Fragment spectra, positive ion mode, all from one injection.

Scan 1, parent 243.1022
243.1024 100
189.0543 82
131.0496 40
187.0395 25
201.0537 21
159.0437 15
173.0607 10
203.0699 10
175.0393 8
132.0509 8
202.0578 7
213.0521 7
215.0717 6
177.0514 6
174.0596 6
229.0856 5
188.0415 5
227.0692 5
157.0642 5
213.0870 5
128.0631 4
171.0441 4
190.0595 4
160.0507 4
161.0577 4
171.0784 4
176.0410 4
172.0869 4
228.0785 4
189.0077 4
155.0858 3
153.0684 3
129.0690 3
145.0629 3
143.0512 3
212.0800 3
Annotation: Ion formula C15H15O3+; adduct and structure open. Class: Coumarins and derivatives. Confidence 1.00. Retention 3.1 min.
Peaks:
243.1024: precursor
229.0856: C14H13O3+ (CH2 lost)
203.0699: C12H11O3+ (C3H4 lost)
201.0537: C12H9O3+ (C3H6 lost)
189.0543: C11H9O3+ (C4H6 lost)
187.0395: C11H7O3+ (C4H8 lost)
175.0393: C10H7O3+ (C5H8 lost)
173.0607: C11H9O2+ (C4H6O lost)
171.0441: C11H7O2+ (C4H8O lost)
159.0437: C10H7O2+ (C5H8O lost)
157.0642: C11H9O+ (C4H6O2 lost)
155.0858: C12H11+ (C3H4O3 lost)
131.0496: C9H7O+ (C6H8O2 lost)

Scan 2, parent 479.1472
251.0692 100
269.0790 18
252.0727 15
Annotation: Ion formula C28H24NaO6+; adduct and structure open. Class: Coumarins and derivatives. Confidence 0.99. Retention 3.1 min.
Peaks:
269.0790: C14H14NaO4+

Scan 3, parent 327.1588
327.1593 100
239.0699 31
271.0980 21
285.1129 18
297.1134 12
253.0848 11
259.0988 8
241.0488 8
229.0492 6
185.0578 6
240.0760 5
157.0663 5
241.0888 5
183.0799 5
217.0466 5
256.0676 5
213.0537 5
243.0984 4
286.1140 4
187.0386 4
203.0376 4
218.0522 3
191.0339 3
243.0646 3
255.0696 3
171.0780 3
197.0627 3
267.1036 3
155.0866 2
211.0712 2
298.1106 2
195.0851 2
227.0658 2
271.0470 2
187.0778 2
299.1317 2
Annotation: Likely formula C20H22O4 ([M+H]+, ion C20H23O4+). Confidence 0.97. Retention 3.2 min.
Chance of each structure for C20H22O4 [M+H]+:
Dentatin, C=CC(C)(C)c1c2c(c(OC)c3ccc(=O)oc13)C=CC(C)(C)O2: 0.29
C=CC(C)(C)c1c(OC)c2c(c3ccc(=O)oc13)OC(C)(C)C=C2: 0.17
other: 0.54
Peaks:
327.1593: precursor
297.1134: C18H17O4+ (C2H6 lost)
285.1129: C17H17O4+ (C3H6 lost)
271.0980: C16H15O4+ (C4H8 lost)
253.0848: C16H13O3+ (C4H10O lost)
243.0646: C14H11O4+ (C6H12 lost)
241.0488: C14H9O4+ (C6H14 lost)
239.0699: C15H11O3+ (C5H12O lost)
229.0492: C13H9O4+ (C7H14 lost)
213.0537: C13H9O3+ (C7H14O lost)
191.0339: C10H7O4+ (C10H16 lost)
187.0386: C11H7O3+ (C9H16O lost)
183.0799: C13H11O+ (C7H12O3 lost)
155.0866: C12H11+ (C8H12O4 lost)

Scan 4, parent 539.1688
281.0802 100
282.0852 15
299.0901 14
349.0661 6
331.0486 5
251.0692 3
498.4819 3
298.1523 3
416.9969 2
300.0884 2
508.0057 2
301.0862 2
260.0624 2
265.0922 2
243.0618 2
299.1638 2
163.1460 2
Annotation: Ion formula C30H28NaO8+; adduct and structure open. Confidence 0.99. Retention 3.2 min.

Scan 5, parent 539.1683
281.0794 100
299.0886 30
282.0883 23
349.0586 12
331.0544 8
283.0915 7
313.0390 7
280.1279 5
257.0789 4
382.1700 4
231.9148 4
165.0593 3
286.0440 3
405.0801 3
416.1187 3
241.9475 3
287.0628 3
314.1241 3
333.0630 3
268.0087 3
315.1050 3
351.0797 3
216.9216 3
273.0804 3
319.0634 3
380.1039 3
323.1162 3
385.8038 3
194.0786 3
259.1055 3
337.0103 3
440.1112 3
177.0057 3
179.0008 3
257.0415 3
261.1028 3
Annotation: Ion formula C30H28NaO8+; adduct and structure open. Confidence 0.98. Retention 3.2 min.
Peaks:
299.0886: C15H16NaO5+
282.0883: C17H14O4+•
281.0794: C15H14NaO4+

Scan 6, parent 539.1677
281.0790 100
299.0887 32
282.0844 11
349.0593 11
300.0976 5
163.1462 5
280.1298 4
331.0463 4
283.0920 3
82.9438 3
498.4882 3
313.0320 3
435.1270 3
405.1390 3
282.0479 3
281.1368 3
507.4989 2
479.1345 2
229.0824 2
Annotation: Ion formula C30H28NaO8+; adduct and structure open. Confidence 0.99. Retention 3.2 min.
Peaks:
299.0887: C15H16NaO5+
281.0790: C15H14NaO4+

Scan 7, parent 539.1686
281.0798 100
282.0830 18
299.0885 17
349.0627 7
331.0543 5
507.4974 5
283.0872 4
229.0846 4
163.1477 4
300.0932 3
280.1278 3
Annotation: Ion formula C30H28NaO8+; adduct and structure open. Confidence 0.99. Retention 3.3 min.
Peaks:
299.0885: C15H16NaO5+

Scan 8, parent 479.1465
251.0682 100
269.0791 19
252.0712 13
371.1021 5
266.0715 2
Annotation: Ion formula C28H24NaO6+; adduct and structure open. Class: Coumarins and derivatives. Confidence 0.99. Retention 3.6 min.
Peaks:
269.0791: C14H14NaO4+
251.0682: C14H12NaO3+

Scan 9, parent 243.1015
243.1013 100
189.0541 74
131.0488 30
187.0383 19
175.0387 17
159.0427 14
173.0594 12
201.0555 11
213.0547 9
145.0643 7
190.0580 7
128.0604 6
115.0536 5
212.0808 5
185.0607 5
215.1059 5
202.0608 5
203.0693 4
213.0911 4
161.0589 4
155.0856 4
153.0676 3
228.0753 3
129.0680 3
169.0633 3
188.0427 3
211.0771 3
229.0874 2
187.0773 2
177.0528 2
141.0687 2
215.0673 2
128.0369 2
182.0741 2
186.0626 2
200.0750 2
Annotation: Ion formula C15H15O3+; adduct and structure open. Class: Coumarins and derivatives. Confidence 1.00. Retention 3.6 min.
Peaks:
243.1013: precursor
215.1059: C14H15O2+ (CO lost)
213.0911: C14H13O2+ (CH2O lost)
213.0547: C13H9O3+ (C2H6 lost)
201.0555: C12H9O3+ (C3H6 lost)
189.0541: C11H9O3+ (C4H6 lost)
187.0383: C11H7O3+ (C4H8 lost)
185.0607: C12H9O2+ (C3H6O lost)
175.0387: C10H7O3+ (C5H8 lost)
173.0594: C11H9O2+ (C4H6O lost)
161.0589: C10H9O2+ (C5H6O lost)
155.0856: C12H11+ (C3H4O3 lost)
145.0643: C10H9O+ (C5H6O2 lost)
131.0488: C9H7O+ (C6H8O2 lost)
115.0536: C9H7+ (C6H8O3 lost)

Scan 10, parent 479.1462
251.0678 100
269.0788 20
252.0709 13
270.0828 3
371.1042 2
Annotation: Ion formula C28H24NaO6+; adduct and structure open. Class: Coumarins and derivatives. Confidence 0.99. Retention 3.6 min.
Peaks:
269.0788: C14H14NaO4+
251.0678: C14H12NaO3+

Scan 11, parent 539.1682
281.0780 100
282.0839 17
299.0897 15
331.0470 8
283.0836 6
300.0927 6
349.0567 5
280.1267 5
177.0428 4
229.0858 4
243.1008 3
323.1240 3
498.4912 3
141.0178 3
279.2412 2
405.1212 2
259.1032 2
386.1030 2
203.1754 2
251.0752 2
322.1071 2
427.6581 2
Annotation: Ion formula C30H28NaO8+; adduct and structure open. Confidence 0.99. Retention 3.8 min.
Peaks:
299.0897: C15H16NaO5+
281.0780: C15H14NaO4+

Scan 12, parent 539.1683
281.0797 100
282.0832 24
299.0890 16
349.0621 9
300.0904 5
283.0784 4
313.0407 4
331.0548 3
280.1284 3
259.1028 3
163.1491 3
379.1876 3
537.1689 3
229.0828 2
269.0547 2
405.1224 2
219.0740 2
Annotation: Ion formula C30H28NaO8+; adduct and structure open. Confidence 0.99. Retention 3.8 min.
Peaks:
299.0890: C15H16NaO5+
283.0784: C11H16NaO7+

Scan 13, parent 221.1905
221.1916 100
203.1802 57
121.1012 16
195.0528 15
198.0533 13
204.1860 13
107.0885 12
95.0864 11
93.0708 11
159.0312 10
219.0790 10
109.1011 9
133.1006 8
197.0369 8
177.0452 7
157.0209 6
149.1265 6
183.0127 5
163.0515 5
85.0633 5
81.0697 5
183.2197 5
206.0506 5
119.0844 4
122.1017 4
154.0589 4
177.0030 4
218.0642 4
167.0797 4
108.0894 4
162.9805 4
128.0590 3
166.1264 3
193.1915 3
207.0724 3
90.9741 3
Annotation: Ion formula C15H25O+; adduct and structure open. Confidence 0.99. Retention 3.9 min.
Chance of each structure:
Nootkatol, C=C(C)C1CCC2=CC(O)CC(C)C2(C)C1 as [M+H]+: 0.13
b-Caryophyllene oxide, C=C1CCC2OC2(C)CCC2C1CC2(C)C as [M+H]+: 0.05
CC1=C2CC(C(C)(C)O)CCC2(C)CCC1O as [M+H-H2O]+: 0.04
other: 0.78
Peaks:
221.1916: precursor
203.1802: C15H23+ (H2O lost)
133.1006: C10H13+ (C5H12O lost)
121.1012: C9H13+ (C6H12O lost)
109.1011: C8H13+ (C7H12O lost)
95.0864: C7H11+ (C8H14O lost)
93.0708: C7H9+ (C8H16O lost)
81.0697: C6H9+ (C9H16O lost)

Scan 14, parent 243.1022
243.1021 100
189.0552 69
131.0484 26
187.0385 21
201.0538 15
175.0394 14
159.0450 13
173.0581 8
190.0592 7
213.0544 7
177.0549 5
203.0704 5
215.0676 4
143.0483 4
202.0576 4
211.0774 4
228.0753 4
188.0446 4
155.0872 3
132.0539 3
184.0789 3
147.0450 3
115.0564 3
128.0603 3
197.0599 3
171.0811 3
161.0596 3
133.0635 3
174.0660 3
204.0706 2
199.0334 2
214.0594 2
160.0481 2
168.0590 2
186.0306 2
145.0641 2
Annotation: Ion formula C15H15O3+; adduct and structure open. Class: Coumarins and derivatives. Confidence 1.00. Retention 4.1 min.
Peaks:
243.1021: precursor
213.0544: C13H9O3+ (C2H6 lost)
203.0704: C12H11O3+ (C3H4 lost)
201.0538: C12H9O3+ (C3H6 lost)
197.0599: C13H9O2+ (C2H6O lost)
189.0552: C11H9O3+ (C4H6 lost)
187.0385: C11H7O3+ (C4H8 lost)
177.0549: C10H9O3+ (C5H6 lost)
175.0394: C10H7O3+ (C5H8 lost)
171.0811: C12H11O+ (C3H4O2 lost)
159.0450: C10H7O2+ (C5H8O lost)
147.0450: C9H7O2+ (C6H8O lost)
143.0483: C10H7O+ (C5H8O2 lost)
131.0484: C9H7O+ (C6H8O2 lost)

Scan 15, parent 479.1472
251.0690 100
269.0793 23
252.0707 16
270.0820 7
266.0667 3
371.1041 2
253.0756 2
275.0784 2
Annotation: Ion formula C28H24NaO6+; adduct and structure open. Class: Coumarins and derivatives. Confidence 0.99. Retention 4.2 min.
Peaks:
269.0793: C14H14NaO4+
251.0690: C14H12NaO3+

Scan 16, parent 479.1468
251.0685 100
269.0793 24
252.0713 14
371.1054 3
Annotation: Ion formula C28H24NaO6+; adduct and structure open. Class: Coumarins and derivatives. Confidence 0.99. Retention 4.2 min.
Peaks:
269.0793: C14H14NaO4+
251.0685: C14H12NaO3+

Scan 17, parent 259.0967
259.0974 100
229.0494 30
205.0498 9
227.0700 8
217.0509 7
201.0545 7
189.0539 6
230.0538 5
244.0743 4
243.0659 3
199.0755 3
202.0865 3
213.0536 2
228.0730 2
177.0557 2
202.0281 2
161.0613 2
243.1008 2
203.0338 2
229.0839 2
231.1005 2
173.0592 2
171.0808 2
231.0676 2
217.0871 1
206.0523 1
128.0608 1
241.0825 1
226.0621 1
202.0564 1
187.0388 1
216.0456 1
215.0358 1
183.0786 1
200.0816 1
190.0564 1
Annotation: Ion formula C15H15O4+; adduct and structure open. Confidence 1.00. Retention 4.2 min.
Peaks:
259.0974: precursor
244.0743: C14H12O4+•
243.0659: C14H11O4+ (CH4 lost)
231.1005: C14H15O3+ (CO lost)
229.0494: C13H9O4+ (C2H6 lost)
227.0700: C14H11O3+ (CH4O lost)
217.0871: C13H13O3+ (C2H2O lost)
213.0536: C13H9O3+ (C2H6O lost)
205.0498: C11H9O4+ (C4H6 lost)
203.0338: C11H7O4+ (C4H8 lost)
201.0545: C12H9O3+ (C3H6O lost)
199.0755: C13H11O2+ (C2H4O2 lost)
189.0539: C11H9O3+ (C4H6O lost)
177.0557: C10H9O3+ (C5H6O lost)
173.0592: C11H9O2+ (C4H6O2 lost)
171.0808: C12H11O+ (C3H4O3 lost)

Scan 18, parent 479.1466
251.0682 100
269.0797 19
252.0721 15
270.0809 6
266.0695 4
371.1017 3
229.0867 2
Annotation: Ion formula C28H24NaO6+; adduct and structure open. Class: Coumarins and derivatives. Confidence 0.99. Retention 4.2 min.
Peaks:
251.0682: C14H12NaO3+

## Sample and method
Organism or sample type: Citrus sinensis
Instrument: maXis 4G
Preparation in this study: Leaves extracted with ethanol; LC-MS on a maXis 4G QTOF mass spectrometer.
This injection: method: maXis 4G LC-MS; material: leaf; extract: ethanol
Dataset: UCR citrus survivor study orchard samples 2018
